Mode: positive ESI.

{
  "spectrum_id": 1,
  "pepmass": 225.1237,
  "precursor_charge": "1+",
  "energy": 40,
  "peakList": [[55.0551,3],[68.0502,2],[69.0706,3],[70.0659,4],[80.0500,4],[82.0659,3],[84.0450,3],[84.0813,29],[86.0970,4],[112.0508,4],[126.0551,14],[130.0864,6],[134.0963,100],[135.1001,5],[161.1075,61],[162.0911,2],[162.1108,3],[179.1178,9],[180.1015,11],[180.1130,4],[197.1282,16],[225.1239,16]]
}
Main product ions: 197.1282 C10H17N2O2+, 179.1178 C10H15N2O+, 161.1075 C10H13N2+, 134.0963 C9H12N+, 126.0551 C6H8NO2+, 84.0813 C5H10N+. Composition C11H17N2O3+; not identified further. Estimated probability 0.97. Elutes at 2.3 min.

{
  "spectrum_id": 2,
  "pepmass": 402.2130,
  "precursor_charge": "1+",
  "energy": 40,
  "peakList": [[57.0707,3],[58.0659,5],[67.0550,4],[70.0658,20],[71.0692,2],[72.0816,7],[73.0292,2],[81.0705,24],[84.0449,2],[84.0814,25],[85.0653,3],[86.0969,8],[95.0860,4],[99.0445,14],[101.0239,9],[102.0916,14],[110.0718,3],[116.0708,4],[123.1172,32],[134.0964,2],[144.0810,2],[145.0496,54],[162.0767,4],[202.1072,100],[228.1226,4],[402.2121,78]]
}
Likely formula C19H31NO8 ([M+H]+, ion C19H32NO8+). Likely class: Carboxylic acids and derivatives. Estimated probability 0.93. Elutes at 2.4 min.
Chance of each structure for C19H31NO8 [M+H]+: CC1(C)CC(OC(=O)CCC(=O)O)CC(C)(C)N1CCOC(=O)CCC(=O)O (in silico), p=22%; something else, p=78%

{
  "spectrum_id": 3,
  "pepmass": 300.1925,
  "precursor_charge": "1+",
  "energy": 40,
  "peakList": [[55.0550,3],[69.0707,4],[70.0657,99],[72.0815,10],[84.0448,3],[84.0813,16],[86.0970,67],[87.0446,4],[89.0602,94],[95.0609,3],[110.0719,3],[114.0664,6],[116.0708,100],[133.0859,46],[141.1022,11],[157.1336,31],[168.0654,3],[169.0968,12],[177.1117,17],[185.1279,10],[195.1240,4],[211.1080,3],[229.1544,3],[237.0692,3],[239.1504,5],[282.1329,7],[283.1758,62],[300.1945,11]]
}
Likely formula C14H25N3O4 ([M+H]+, ion C14H26N3O4+). Likely class: Carboxylic acids and derivatives. Estimated probability 0.96. Elutes at 2.4 min.
Chance of each structure for C14H25N3O4 [M+H]+: Ala-Ile-Pro, CCC(C)C(NC(=O)C(C)N)C(=O)N1CCCC1C(=O)O, p=20%; Ala-Leu-Pro, CC(C)CC(NC(=O)C(C)N)C(=O)N1CCCC1C(=O)O, p=7%; something else, p=73%

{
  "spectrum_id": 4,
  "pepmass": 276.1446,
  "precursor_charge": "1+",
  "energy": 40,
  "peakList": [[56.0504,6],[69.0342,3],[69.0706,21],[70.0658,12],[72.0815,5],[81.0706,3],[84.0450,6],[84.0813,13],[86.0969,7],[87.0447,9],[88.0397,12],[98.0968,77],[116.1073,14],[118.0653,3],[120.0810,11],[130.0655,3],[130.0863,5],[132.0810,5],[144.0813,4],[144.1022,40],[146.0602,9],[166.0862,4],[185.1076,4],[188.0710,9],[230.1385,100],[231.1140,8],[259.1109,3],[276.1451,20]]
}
Likely formula C12H21NO6 ([M+H]+, ion C12H22NO6+). Likely class: Carboxylic acids and derivatives. Estimated probability 0.95. Elutes at 2.4 min.

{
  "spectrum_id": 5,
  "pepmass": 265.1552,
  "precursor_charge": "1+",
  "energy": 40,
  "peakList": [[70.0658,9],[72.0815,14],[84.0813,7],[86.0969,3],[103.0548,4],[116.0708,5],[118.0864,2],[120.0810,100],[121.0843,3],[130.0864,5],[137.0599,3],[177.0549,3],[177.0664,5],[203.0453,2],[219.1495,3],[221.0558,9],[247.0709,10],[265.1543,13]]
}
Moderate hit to Phenylalanylvaline, CC(C)C(NC(=O)C(N)Cc1ccccc1)C(=O)O; C14H20N2O3 as [M+H]+. The formula is firmer than the structure. Class: Carboxylic acids and derivatives. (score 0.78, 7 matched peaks). Elutes at 2.4 min.

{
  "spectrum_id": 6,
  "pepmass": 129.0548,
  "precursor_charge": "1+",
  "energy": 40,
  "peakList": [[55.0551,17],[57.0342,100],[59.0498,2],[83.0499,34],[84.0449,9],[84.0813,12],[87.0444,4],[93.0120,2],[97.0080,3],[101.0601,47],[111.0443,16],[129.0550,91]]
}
Losses: CO (carbon monoxide) to 101.0601. [M+H]+, C6H8O3, CC1=C(O)C(=O)C(C)O1, 4-Hydroxy-2,5-Dimethylfuran-3(2h)-One [level 2]. Belongs to Organoheterocyclic compounds / Dihydrofurans. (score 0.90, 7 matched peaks). Elutes at 2.4 min.

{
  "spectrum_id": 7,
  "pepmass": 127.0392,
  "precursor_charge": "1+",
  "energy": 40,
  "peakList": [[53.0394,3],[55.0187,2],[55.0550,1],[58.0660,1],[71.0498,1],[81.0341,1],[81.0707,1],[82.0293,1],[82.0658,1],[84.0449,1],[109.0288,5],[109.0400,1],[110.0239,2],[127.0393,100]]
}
Composition C6H7O3+; not identified further. Estimated probability 1.00. Elutes at 2.4 min.

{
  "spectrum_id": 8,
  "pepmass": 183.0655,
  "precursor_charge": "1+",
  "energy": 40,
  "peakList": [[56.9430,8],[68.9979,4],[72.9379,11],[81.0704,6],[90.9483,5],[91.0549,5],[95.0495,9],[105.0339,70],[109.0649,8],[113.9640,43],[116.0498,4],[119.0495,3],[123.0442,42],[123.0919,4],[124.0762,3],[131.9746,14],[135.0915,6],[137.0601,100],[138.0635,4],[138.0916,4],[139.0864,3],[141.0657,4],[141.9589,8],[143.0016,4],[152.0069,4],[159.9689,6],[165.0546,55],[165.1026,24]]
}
Main product ions: 165.0546 C9H9O3+, 137.0601 C8H9O2+, 105.0339 C7H5O+. Likely formula C9H10O4 ([M+H]+, ion C9H11O4+). Estimated probability 0.93. Elutes at 2.4 min.
Chance of each structure for C9H10O4 [M+H]+: 3,5-Dihydroxyphenylpropionoic acid, O=C(O)CCc1cc(O)cc(O)c1, p=47%; Dictyofuran A, Cc1cc2c(o1)CC(O)C(O)C2=O, p=4%; something else, p=49%

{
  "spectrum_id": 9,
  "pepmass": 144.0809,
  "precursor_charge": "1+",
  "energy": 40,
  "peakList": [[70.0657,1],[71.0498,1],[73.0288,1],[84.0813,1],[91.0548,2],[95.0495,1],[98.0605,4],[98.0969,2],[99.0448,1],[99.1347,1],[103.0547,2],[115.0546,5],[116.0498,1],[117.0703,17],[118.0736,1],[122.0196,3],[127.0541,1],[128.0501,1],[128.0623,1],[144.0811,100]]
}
Composition C10H10N+; not identified further. May be an in-source fragment. Estimated probability 1.00. Elutes at 2.4 min.

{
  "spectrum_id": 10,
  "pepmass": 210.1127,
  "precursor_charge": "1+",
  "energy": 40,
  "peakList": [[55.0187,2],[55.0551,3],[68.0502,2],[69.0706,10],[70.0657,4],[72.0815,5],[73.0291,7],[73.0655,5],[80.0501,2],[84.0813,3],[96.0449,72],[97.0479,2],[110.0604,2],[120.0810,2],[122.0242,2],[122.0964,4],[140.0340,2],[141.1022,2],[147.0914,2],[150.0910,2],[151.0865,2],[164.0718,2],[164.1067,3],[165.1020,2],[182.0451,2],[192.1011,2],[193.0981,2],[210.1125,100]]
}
Ion formula probably C11H16NO3+. Estimated probability 0.58. Elutes at 2.4 min.

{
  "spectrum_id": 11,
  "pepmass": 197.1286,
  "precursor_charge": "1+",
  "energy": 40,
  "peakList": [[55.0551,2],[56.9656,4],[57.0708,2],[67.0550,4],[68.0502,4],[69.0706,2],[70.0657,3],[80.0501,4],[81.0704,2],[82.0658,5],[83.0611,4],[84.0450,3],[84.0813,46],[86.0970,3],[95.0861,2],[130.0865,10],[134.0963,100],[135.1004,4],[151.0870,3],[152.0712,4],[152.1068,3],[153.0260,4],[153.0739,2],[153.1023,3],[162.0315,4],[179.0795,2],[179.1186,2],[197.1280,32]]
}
Composition C10H17N2O2+; not identified further. Likely class: Carboxylic acids and derivatives. Estimated probability 0.97. Elutes at 2.4 min.

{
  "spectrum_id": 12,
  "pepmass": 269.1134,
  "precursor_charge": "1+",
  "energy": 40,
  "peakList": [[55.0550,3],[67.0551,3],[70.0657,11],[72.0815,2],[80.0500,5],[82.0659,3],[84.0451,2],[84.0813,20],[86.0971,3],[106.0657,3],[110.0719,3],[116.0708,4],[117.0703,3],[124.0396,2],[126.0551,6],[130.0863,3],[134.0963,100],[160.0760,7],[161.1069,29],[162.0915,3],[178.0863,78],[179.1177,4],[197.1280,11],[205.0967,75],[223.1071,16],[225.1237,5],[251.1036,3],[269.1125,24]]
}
Main product ions: 178.0863 C10H12NO2+, 161.1069 C10H13N2+, 160.0760 C10H10NO+, 134.0963 C9H12N+, 84.0813 C5H10N+, 70.0657 C4H8N+. Likely formula C12H16N2O5 ([M+H]+, ion C12H17N2O5+). Likely class: Carboxylic acids and derivatives. Estimated probability 0.96. Elutes at 2.4 min.
Chance of each structure for C12H16N2O5 [M+H]+: NC(CCCCn1c(C=O)ccc1C(=O)O)C(=O)O (in silico), p=18%; something else, p=82%

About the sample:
Species: Mus musculus
Mass spectrometer: ABI Sciex 5600 TripleTOF
This injection: material: Feces; treatment: ovariectomy plus saline injection; chromatography: Reversed phase; ACQUITY UPLC BEH C18 (100 x 2.1mm,1.7um); sample source: feces
Data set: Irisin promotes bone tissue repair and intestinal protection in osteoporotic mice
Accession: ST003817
